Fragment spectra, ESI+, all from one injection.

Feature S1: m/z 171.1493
strong [>50%]: 72.0452 [C3H6NO+ (C6H13N lost)] 88.9533 89.0717 [C3H9N2O+ (C6H10 lost)] 171.1498 [C9H19N2O+ (precursor)]. medium [10-50%]: 55.0551 [C4H7+] 69.0707 [C5H9+] 79.0550 [C6H7+ (C3H12N2O lost)] 83.0863 [C6H11+ (C3H8N2O lost)] 88.9086 93.0705 [C7H9+ (C2H10N2O lost)] 95.0864 [C7H11+ (C2H8N2O lost)] 97.0655 [C6H9O+ (C3H10N2 lost)] 107.0862 [C8H11+ (CH8N2O lost)] 129.9350 141.9709 147.9458 147.9696. weak [<10%]: 106.9636.
Result: C9H19N2O+; most likely C9H18N2O as [M+H]+. No structure assigned. Retention time: 423 s.
Possible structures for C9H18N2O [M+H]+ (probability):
- 3-Cyclohexyl-1,1-dimethylurea, CN(C)C(=O)NC1CCCCC1, p=15%
- other, p=85%

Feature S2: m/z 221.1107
strong [>50%]: 221.1113 [C12H17N2S+ (precursor)]. medium [10-50%]: 90.0379 [C3H8NS+] 95.0863 [C7H11+]. weak [<10%]: 55.0550 [C4H7+] 57.0706 [C4H9+] 67.0550 [C5H7+] 69.0707 [C5H9+] 79.0548 [C6H7+] 81.0705 [C6H9+] 84.9603 91.0549 [C7H7+] 93.0704 [C7H9+] 105.0704 [C8H9+ from *c1c(C)cccc1C] 119.0860 [C9H11+] 133.1014 [C10H13+ (C2H4N2S lost)] 147.0922 [C9H11N2+ (C3H6S lost)] 161.0962 164.0531 [C9H10NS+ (C3H7N lost)].
Result: [M+H]+ of C12H16N2S: Xylazine, Cc1cccc(C)c1NC1=NCCCS1. Likely class: Benzene and substituted derivatives. Retention time: 422 s.
Possible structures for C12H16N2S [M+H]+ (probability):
- Xylazine, Cc1cccc(C)c1NC1=NCCCS1, p=92%
- other, p=8%

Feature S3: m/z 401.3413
strong [>50%]: 401.3421 [C27H45O2+ (precursor)]. medium [10-50%]: 81.0707 [C6H9+] 95.0862 [C7H11+]. weak [<10%]: 55.0552 [C4H7+] 67.0552 [C5H7+] 69.0708 [C5H9+] 79.0552 [C6H7+] 105.0709 [C8H9+] 107.0863 [C8H11+] 109.1017 [C8H13+] 119.0862 [C9H11+] 133.1020 [C10H13+] 145.1012 [C11H13+] 159.1175 [C12H15+] 173.1335 [C13H17+] 175.1116 184.0750 383.3316 [C27H43O+ (H2O lost)].
Result: C27H45O2+; most likely C27H44O2 as [M+H]+. No structure assigned. Likely class: Steroids and steroid derivatives. Retention time: 360 s.
Possible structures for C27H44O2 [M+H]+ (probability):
- 5alpha-Cholestane-3,6-dione, CC(C)CCCC(C)C1CCC2C3CC(=O)C4CC(=O)CCC4(C)C3CCC12C, p=7%
- CC(C)CCCC(C)C1CCC2C1(C)CCC1C3(C)CCC(O)CC3=CC3OC312, p=5%
- 7-Dehydrocholesterol 5,6-oxide, CC(C)CCCC(C)C1CCC2C3=CC4OC45CC(O)CCC5(C)C3CCC21C, p=4%
- CC(C)CCCC(C)C1CCC2C3CC(=O)C4C(=O)CCCC4(C)C3CCC12C, p=4%
- C=C1CC(O)C(O)CC1=CC=C1CCCC2(C)C1CCC2C(C)CCCC(C)C, p=3%
- other, p=77%

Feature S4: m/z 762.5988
strong [>50%]: 184.0739 [C5H15NO4P+]. medium [10-50%]: 70.0659 [C4H8N+] 72.0815 [C4H10N+] 84.0816 [C5H10N+] 86.0972 [C5H12N+] 125.0003 [C2H6O4P+]. weak [<10%]: 55.0551 56.0503 [C3H6N+] 60.0817 [C3H10N+] 71.0738 84.0451 [C4H6NO+] 98.9847 110.0720 120.0814 129.1027 185.0779 186.0786 577.5224 [C37H69O4+].
Result: PC 34:0, C42H84NO8P, [M+H]+; phosphatidylcholine by its class-specific fragments. Retention time: 356 s.

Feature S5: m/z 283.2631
strong [>50%]: 57.0708 [C4H9+] 69.0707 [C5H9+] 71.0863 [C5H11+] 81.0706 [C6H9+] 83.0863 [C6H11+] 95.0863 [C7H11+] 208.8840. medium [10-50%]: 55.0552 [C4H7+] 67.0551 [C5H7+] 93.0707 [C7H9+] 97.1018 [C7H13+] 109.1017 [C8H13+] 121.1018 [C9H13+] 231.8998 236.8787 241.8842 247.2420 259.8950.
Result: The ion is C18H35O2+. Likely class: Fatty Acyls. Retention time: 427 s.

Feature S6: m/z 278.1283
strong [>50%]: 278.1294 [C17H16N3O+ (precursor)]. medium [10-50%]: 173.0715 [C10H9N2O+] 200.0827 [C11H10N3O+ from *Cc1nc(-c2ccc(O)cc2)cnc1N]. weak [<10%]: 55.9352 71.0003 71.0036 84.9602 91.0549 [C7H7+ benzyl/tropylium] 115.0550 [C9H7+] 132.0449 [C8H6NO+] 133.0525 [C8H7NO+•] 134.0598 146.0606 [C9H8NO+] 213.9231 231.9341 232.0969 236.9391 261.1017.
Result: [M+H]+ of C17H15N3O: Coelenteramine, Nc1ncc(-c2ccc(O)cc2)nc1Cc1ccccc1. Likely class: Phenols. Retention time: 363 s.
Possible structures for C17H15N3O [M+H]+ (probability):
- Coelenteramine, Nc1ncc(-c2ccc(O)cc2)nc1Cc1ccccc1, p=92%
- other, p=8%

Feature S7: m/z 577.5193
strong [>50%]: 577.5197 [C37H69O4+ (precursor)]. medium [10-50%]: 55.0551 [C4H7+] 57.0708 [C4H9+] 67.0551 [C5H7+] 69.0708 [C5H9+] 71.0863 [C5H11+] 81.0706 [C6H9+] 83.0863 [C6H11+] 95.0862 [C7H11+] 109.1018 [C8H13+]. weak [<10%]: 79.0550 [C6H7+] 85.1018 [C6H13+] 93.0706 [C7H9+] 97.1020 [C7H13+] 121.1015 [C9H13+] 135.1171 [C10H15+] 239.2371 265.2532 [C18H33O+].
Result: Best ion formula, uncertain: C37H69O4+. Retention time: 343 s.

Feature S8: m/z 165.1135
strong [>50%]: 107.0610 [C6H7N2+ (C2H6N2 lost)] 148.0873 [C8H10N3+ (NH3 lost)] 165.1144 [C8H13N4+ (precursor)]. medium [10-50%]: 66.0346 [C4H4N+ (C4H9N3 lost)] 83.0611 [C4H7N2+ (C4H6N2 lost)] 124.0875 [C6H10N3+ (C2H3N lost)]. weak [<10%]: 59.0613 [C2H7N2+] 67.0552 [C5H7+ (C3H6N4 lost)] 79.0550 81.0706 [C6H9+ (C2H4N4 lost)] 91.0552 95.0501 95.0862 105.0705 109.0656 119.0866 123.0448 147.1166.
Result: The ion is C8H13N4+. Retention time: 336 s.

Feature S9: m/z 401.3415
strong [>50%]: 401.3423 [C27H45O2+ (precursor)]. medium [10-50%]: 69.0708 [C5H9+] 81.0709 [C6H9+] 84.9605 95.0863 [C7H11+] 175.1128 [C12H15O+] 232.9286 383.3317 [C27H43O+ (H2O lost)]. weak [<10%]: 57.0710 [C4H9+] 67.0553 [C5H7+] 93.0707 [C7H9+] 107.0865 [C8H11+] 109.1022 [C8H13+] 133.1014 [C10H13+] 145.1019 [C11H13+] 147.1170 [C11H15+] 250.9387 336.8054.
Result: The ion is C27H45O2+. Retention time: 381 s.

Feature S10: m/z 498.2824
strong [>50%]: 88.0400 [C3H6NO2+] 313.2743 [C19H37O3+]. medium [10-50%]: 57.0708 [C4H9+] 60.0453 [C2H6NO+] 71.0863 [C5H11+] 95.0863 [C7H11+] 98.9848 [H4O4P+] 106.0505 [C3H8NO3+] 155.0108 [C3H8O5P+] 393.2413 [C19H38O6P+]. weak [<10%]: 57.0345 [C3H5O+] 67.0552 [C5H7+] 69.0707 [C5H9+] 81.0706 [C6H9+] 83.0862 [C6H11+] 85.1018 [C6H13+] 126.0227 326.2693 [C19H36NO3+].
Result: [M+H]+ of LPS 16:0, C22H44NO9P. Retention time: 349 s.

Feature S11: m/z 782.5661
strong [>50%]: 86.0971 [C5H12N+] 146.9821 [C2H5NaO4P+] 184.0739. medium [10-50%]: 55.0552 [C4H7+] 57.0708 [C4H9+] 67.0551 [C5H7+] 69.0707 [C5H9+] 71.0738 71.0863 [C5H11+] 81.0706 [C6H9+] 95.0862 [C7H11+] 125.0003 599.5015 723.4927 782.5670 [C42H82NNaO8P+ (precursor)]. weak [<10%]: 70.0659 [C4H8N+] 83.0862 [C6H11+] 577.5200.
Result: The ion is C42H82NNaO8P+. Likely class: Glycerophospholipids. Retention time: 342 s.

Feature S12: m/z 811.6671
strong [>50%]: 184.0739 [C5H15NO4P+]. medium [10-50%]: 86.0971 [C5H12N+] 125.0003 [C2H6O4P+]. weak [<10%]: 60.0817 [C3H10N+] 70.0659 71.0738 98.9848 104.1076 146.9819 185.0775.
Result: Level 3: SM 42:3;O2 | C47H91N2O6P | [M+H]+. Sum composition; the individual chains are not resolved. Retention time: 342 s.

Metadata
Source: Mus musculus
Instrument: Q Exactive Plus
This injection: treatment: uninfected control; method: C8 reverse phase, positive polarity, ddMS2, Q Exactive Plus; extract: methanol-water then dichloromethane-methanol; health: healthy; material: lung tissue
Title: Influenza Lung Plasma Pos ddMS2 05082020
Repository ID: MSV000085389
